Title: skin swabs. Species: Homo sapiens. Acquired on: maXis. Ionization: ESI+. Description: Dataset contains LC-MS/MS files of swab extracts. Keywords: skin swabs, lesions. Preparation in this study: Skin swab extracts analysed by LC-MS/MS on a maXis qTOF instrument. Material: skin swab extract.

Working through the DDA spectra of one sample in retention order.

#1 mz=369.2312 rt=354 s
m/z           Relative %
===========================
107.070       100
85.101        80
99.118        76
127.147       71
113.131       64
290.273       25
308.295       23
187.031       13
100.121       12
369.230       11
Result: Likely formula C17H36O6S ([M+H]+, ion C17H37O6S+). Likely class: Organic sulfuric acids and derivatives. Estimated probability 0.92.
Possible structures for C17H36O6S [M+H]+ (probability): 2-(2-tridecoxyethoxy)ethyl hydrogen sulfate, CCCCCCCCCCCCCOCCOCCOS(=O)(=O)O: 0.27; 2-(2-tridecan-2-yloxyethoxy)ethyl hydrogen sulfate, CCCCCCCCCCCC(C)OCCOCCOS(=O)(=O)O: 0.07; something else: 0.66
Annotated peaks: 85.101 C6H13+; 99.118 C7H15+; 107.070 C4H11O3+; 113.131 C8H17+; 127.147 C9H19+; 369.230 C17H37O6S+ precursor

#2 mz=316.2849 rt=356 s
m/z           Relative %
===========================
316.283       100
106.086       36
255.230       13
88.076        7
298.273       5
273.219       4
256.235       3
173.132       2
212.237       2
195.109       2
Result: Likely formula C18H37NO3 ([M+H]+, ion C18H38NO3+). Likely class: Fatty Acyls. Estimated probability 0.98.
Possible structures for C18H37NO3 [M+H]+ (probability): N,N-bis(2-hydroxyethyl)tetradecanamide, CCCCCCCCCCCCCC(=O)N(CCO)CCO: 0.43; something else: 0.57
Annotated peaks: 88.076 C4H10NO+; 106.086 C4H12NO2+; 173.132 C13H17+; 212.237 C14H30N+; 255.230 C16H31O2+ loss of C2H7NO; 298.273 C18H36NO2+ loss of H2O; 316.283 C18H38NO3+ precursor

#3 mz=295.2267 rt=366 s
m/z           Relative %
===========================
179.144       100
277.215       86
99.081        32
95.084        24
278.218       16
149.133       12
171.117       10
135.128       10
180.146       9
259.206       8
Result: Likely formula C18H30O3 ([M+H]+, ion C18H31O3+). Estimated probability 0.88.
Annotated peaks: 95.084 C7H11+; 99.081 C6H11O+; 149.133 C11H17+; 179.144 C12H19O+; 259.206 C18H27O+ loss of 2 H2O; 277.215 C18H29O2+ loss of H2O

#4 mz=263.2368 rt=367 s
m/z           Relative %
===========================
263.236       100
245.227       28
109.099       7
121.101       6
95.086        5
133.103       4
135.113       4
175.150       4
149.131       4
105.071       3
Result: The ion is C18H31O+. Likely class: Fatty Acyls. Estimated probability 1.00.
Annotated peaks: 95.086 C7H11+; 105.071 C8H9+; 109.099 C8H13+; 121.101 C9H13+; 149.131 C11H17+; 175.150 C13H19+ loss of C5H12O; 245.227 C18H29+ loss of H2O; 263.236 C18H31O+ precursor

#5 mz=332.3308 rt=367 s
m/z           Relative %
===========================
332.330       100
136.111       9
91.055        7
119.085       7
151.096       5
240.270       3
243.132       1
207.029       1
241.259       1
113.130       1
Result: The ion is C23H42N+. Estimated probability 0.97.
Annotated peaks: 91.055 C7H7+; 119.085 C9H11+; 136.111 C9H14N+; 240.270 C16H34N+ loss of C7H8; 332.330 C23H42N+ precursor

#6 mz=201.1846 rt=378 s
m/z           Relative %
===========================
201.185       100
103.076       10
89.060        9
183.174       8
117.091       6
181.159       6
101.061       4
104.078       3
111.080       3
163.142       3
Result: Likely formula C12H24O2 ([M+H]+, ion C12H25O2+). Estimated probability 0.80.
Annotated peaks: 101.061 C5H9O2+; 103.076 C5H11O2+ loss of C7H14; 117.091 C6H13O2+ loss of C6H12; 183.174 C12H23O+ loss of H2O; 201.185 C12H25O2+ precursor

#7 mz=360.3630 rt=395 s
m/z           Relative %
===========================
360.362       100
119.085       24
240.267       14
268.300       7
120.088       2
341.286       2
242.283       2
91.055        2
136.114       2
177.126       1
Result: The ion is C25H46N+. Likely class: Benzene and substituted derivatives. Estimated probability 0.99.
Annotated peaks: 91.055 C7H7+; 119.085 C9H11+; 136.114 C9H14N+; 240.267 C16H34N+; 242.283 C16H36N+; 268.300 C18H38N+ loss of C7H8; 360.362 C25H46N+ precursor

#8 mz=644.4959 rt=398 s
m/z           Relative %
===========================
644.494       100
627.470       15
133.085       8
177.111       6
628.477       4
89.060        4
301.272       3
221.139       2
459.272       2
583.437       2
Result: Likely formula C32H66O11 ([M+NH4]+, ion C32H70NO11+). Estimated probability 0.93.
Possible structures for C32H66O11 [M+NH4]+ (probability): CCCCCCCCCCCCOCCOCCOCCOCCOCCOCCOCCOCCOCCOCCO: 0.51; something else: 0.49
Annotated peaks: 89.060 C4H9O2+; 133.085 C6H13O3+; 177.111 C8H17O4+; 221.139 C10H21O5+; 301.272 C18H37O3+; 583.437 C30H63O10+ loss of C2H7NO; 627.470 C32H67O11+ loss of NH3; 644.494 C32H70NO11+ precursor

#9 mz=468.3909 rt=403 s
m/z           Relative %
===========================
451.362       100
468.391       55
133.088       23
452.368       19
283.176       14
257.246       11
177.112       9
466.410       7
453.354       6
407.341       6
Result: The ion is C24H54NO7+. Likely class: Organooxygen compounds. Estimated probability 0.97.
Annotated peaks: 257.246 C16H33O2+; 283.176 C12H27O7+; 407.341 C22H47O6+ loss of C2H7NO; 451.362 C24H51O7+ loss of NH3; 468.391 C24H54NO7+ precursor

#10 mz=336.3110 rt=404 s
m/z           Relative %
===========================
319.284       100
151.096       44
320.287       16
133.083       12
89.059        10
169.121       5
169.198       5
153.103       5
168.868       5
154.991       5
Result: The ion is C18H42NO4+. Another ion of the same compound would help confirm this. Estimated probability 0.90.
Annotated peaks: 151.096 C6H15O4+; 169.121 C10H17O2+; 319.284 C18H39O4+ loss of NH3

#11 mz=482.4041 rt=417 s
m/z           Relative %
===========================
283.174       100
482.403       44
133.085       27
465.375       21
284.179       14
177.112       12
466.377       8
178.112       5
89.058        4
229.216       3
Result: Likely formula C25H52O7 ([M+NH4]+, ion C25H56NO7+). Likely class: Organooxygen compounds. Estimated probability 0.95.
Possible structures for C25H52O7 [M+NH4]+ (probability): CCCCCCCCCCCCCOCCOCCOCCOCCOCCOCCO: 0.30; CCCCCCCCCCCC(C)OCCOCCOCCOCCOCCOCCO (in silico): 0.06; CCCCCCC(CCCCC)COCCOCCOCCOCCOCCOCCO: 0.03; something else: 0.61
Annotated peaks: 283.174 C12H27O7+; 465.375 C25H53O7+ loss of NH3; 482.403 C25H56NO7+ precursor

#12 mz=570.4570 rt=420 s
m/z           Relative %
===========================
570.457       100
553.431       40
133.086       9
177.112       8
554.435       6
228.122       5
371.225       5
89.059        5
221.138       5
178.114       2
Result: Likely formula C29H60O9 ([M+NH4]+, ion C29H64NO9+). Likely class: Organooxygen compounds. Estimated probability 0.91.
Possible structures for C29H60O9 [M+NH4]+ (probability): CCCCCCCCCCCCCOCCOCCOCCOCCOCCOCCOCCOCCO: 0.33; CC(C)CCCCCCCCCCOCCOCCOCCOCCOCCOCCOCCOCCO: 0.07; something else: 0.60
Annotated peaks: 89.059 C4H9O2+; 133.086 C6H13O3+; 177.112 C8H17O4+; 221.138 C10H21O5+; 228.122 C11H18NO4+; 371.225 C16H35O9+; 553.431 C29H61O9+ loss of NH3; 570.457 C29H64NO9+ precursor

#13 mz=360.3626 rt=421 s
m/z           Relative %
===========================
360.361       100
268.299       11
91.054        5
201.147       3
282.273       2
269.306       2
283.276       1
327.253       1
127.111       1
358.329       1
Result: [M]+ of C25H46N: Cetalkonium, CCCCCCCCCCCCCCCC[N+](C)(C)Cc1ccccc1, or an isomer much like it. Likely class: Benzene and substituted derivatives. Estimated probability 0.98.
Possible structures for C25H46N [M]+ (probability): Cetalkonium, CCCCCCCCCCCCCCCC[N+](C)(C)Cc1ccccc1: 0.39; benzyl-decyl-heptyl-methylazanium, CCCCCCCCCC[N+](C)(CCCCCCC)Cc1ccccc1: 0.07; something else: 0.54
Annotated peaks: 91.054 C7H7+; 268.299 C18H38N+ loss of C7H8; 360.361 C25H46N+ precursor

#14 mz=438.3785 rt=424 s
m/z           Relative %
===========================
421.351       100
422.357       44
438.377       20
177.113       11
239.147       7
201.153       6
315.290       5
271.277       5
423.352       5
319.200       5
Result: Likely formula C23H48O6 ([M+NH4]+, ion C23H52NO6+). Estimated probability 0.92.
Possible structures for C23H48O6 [M+NH4]+ (probability): 2-[2-[2-[2-(2-tridecoxyethoxy)ethoxy]ethoxy]ethoxy]ethanol, CCCCCCCCCCCCCOCCOCCOCCOCCOCCO: 0.41; something else: 0.59
Annotated peaks: 239.147 C10H23O6+; 421.351 C23H49O6+ loss of NH3; 438.377 C23H52NO6+ precursor

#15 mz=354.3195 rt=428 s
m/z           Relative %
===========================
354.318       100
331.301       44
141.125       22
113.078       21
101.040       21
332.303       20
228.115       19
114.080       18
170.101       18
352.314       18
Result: No annotation.

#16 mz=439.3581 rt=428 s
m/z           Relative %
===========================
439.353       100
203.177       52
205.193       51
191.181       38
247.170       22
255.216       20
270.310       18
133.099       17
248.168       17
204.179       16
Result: The ion is C30H47O2+. Estimated probability 0.91.
Annotated peaks: 133.099 C10H13+; 191.181 C14H23+; 203.177 C15H23+; 205.193 C15H25+; 247.170 C16H23O2+; 439.353 C30H47O2+ precursor

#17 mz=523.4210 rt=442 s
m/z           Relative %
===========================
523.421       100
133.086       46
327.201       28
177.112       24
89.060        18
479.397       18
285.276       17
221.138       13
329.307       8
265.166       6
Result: Likely formula C28H58O8 ([M+H]+, ion C28H59O8+). Likely class: Organooxygen compounds. Estimated probability 0.92.
Possible structures for C28H58O8 [M+H]+ (probability): CCCCCCCCCCCCCCOCCOCCOCCOCCOCCOCCOCCO: 0.45; something else: 0.55
Annotated peaks: 265.166 C12H25O6+; 285.276 C18H37O2+; 327.201 C14H31O8+; 329.307 C20H41O3+; 479.397 C26H55O7+ loss of C2H4O; 523.421 C28H59O8+ precursor

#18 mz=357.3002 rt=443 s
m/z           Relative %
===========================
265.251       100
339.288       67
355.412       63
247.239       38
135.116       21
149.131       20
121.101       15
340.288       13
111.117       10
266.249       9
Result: Likely formula C21H40O4 ([M+H]+, ion C21H41O4+). Likely class: Glycerolipids. Estimated probability 0.95.
Annotated peaks: 111.117 C8H15+; 121.101 C9H13+; 135.116 C10H15+; 149.131 C11H17+; 247.239 C18H31+; 265.251 C18H33O+ loss of C3H8O3; 339.288 C21H39O3+ loss of H2O

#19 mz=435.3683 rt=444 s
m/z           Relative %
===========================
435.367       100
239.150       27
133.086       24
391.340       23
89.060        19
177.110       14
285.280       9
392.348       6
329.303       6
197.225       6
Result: The ion is C24H51O6+. Likely class: Organooxygen compounds. Estimated probability 1.00.
Annotated peaks: 197.225 C14H29+; 239.150 C10H23O6+; 285.280 C18H37O2+; 329.303 C20H41O3+; 391.340 C22H47O5+ loss of C2H4O; 435.367 C24H51O6+ precursor

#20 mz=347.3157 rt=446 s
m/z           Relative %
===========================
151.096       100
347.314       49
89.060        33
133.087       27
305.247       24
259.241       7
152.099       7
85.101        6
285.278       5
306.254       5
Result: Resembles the [M+H]+ spectrum of Triethylene Glycol Monododecyl Ether (CCCCCCCCCCCCOCCOCCOCCO, m/z 319.2843); the precursor differs by +C2H4. Likely C20H42O4, observed as [M+H]+. Likely change: C2H4 more (chain two carbons longer, or two methyls). The link is tentative.
Annotated peaks: 85.101 C6H13+; 151.096 C6H15O4+; 347.314 C20H43O4+ precursor

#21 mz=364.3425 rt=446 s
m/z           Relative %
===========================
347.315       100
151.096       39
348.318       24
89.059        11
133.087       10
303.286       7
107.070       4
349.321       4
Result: Likely formula C20H42O4 ([M+NH4]+, ion C20H46NO4+). Likely class: Organooxygen compounds. Estimated probability 0.98.
Possible structures for C20H42O4 [M+NH4]+ (probability): 2-[2-(2-tetradecoxyethoxy)ethoxy]ethanol, CCCCCCCCCCCCCCOCCOCCOCCO: 0.47; something else: 0.53
Annotated peaks: 151.096 C6H15O4+; 303.286 C18H39O3+ loss of C2H7NO; 347.315 C20H43O4+ loss of NH3

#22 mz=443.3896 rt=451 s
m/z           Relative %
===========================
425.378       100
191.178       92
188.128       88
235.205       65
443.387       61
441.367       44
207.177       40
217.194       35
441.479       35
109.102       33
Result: The ion is C30H51O2+. Likely class: Prenol lipids. Estimated probability 0.99.
Annotated peaks: 109.102 C8H13+; 191.178 C14H23+; 217.194 C16H25+; 235.205 C16H27O+; 425.378 C30H49O+ loss of H2O; 443.387 C30H51O2+ precursor

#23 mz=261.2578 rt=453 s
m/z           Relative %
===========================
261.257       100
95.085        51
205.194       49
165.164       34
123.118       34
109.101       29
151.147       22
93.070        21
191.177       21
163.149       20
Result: The ion is C19H33+. Estimated probability 0.96.
Annotated peaks: 93.070 C7H9+; 95.085 C7H11+; 109.101 C8H13+; 123.118 C9H15+; 151.147 C11H19+; 163.149 C12H19+ loss of C7H14; 165.164 C12H21+ loss of C7H12; 205.194 C15H25+ loss of C4H8; 261.257 C19H33+ precursor

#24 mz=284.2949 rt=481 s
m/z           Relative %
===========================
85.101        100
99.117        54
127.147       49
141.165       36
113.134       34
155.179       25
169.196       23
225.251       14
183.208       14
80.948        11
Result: The ion is C18H38NO+. Estimated probability 0.99.
Annotated peaks: 85.101 C6H13+; 99.117 C7H15+; 113.134 C8H17+; 127.147 C9H19+; 141.165 C10H21+; 155.179 C11H23+; 169.196 C12H25+

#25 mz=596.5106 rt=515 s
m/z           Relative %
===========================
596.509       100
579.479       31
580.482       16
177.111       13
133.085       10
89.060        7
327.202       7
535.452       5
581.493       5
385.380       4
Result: The ion is C32H70NO8+. Likely class: Organooxygen compounds. Estimated probability 0.95.
Annotated peaks: 327.202 C14H31O8+; 535.452 C30H63O7+ loss of C2H7NO; 579.479 C32H67O8+ loss of NH3; 580.482 C31H66NO8+ loss of CH4; 596.509 C32H70NO8+ precursor

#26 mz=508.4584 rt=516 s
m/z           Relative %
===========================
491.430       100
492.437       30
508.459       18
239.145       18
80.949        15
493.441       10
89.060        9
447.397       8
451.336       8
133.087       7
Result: Likely formula C28H58O6 ([M+NH4]+, ion C28H62NO6+). Likely class: Organooxygen compounds. Estimated probability 0.95.
Possible structures for C28H58O6 [M+NH4]+ (probability): 2-[2-[2-[2-(2-octadecoxyethoxy)ethoxy]ethoxy]ethoxy]ethanol, CCCCCCCCCCCCCCCCCCOCCOCCOCCOCCOCCO: 0.44; something else: 0.56
Annotated peaks: 491.430 C28H59O6+ loss of NH3; 508.459 C28H62NO6+ precursor

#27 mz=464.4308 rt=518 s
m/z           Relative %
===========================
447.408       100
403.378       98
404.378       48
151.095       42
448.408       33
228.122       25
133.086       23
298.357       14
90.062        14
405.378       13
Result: The ion is C26H58NO5+. Another ion of the same compound would help confirm this. Estimated probability 0.91.
Annotated peaks: 151.095 C6H15O4+; 403.378 C24H51O4+ loss of C2H7NO; 447.408 C26H55O5+ loss of NH3
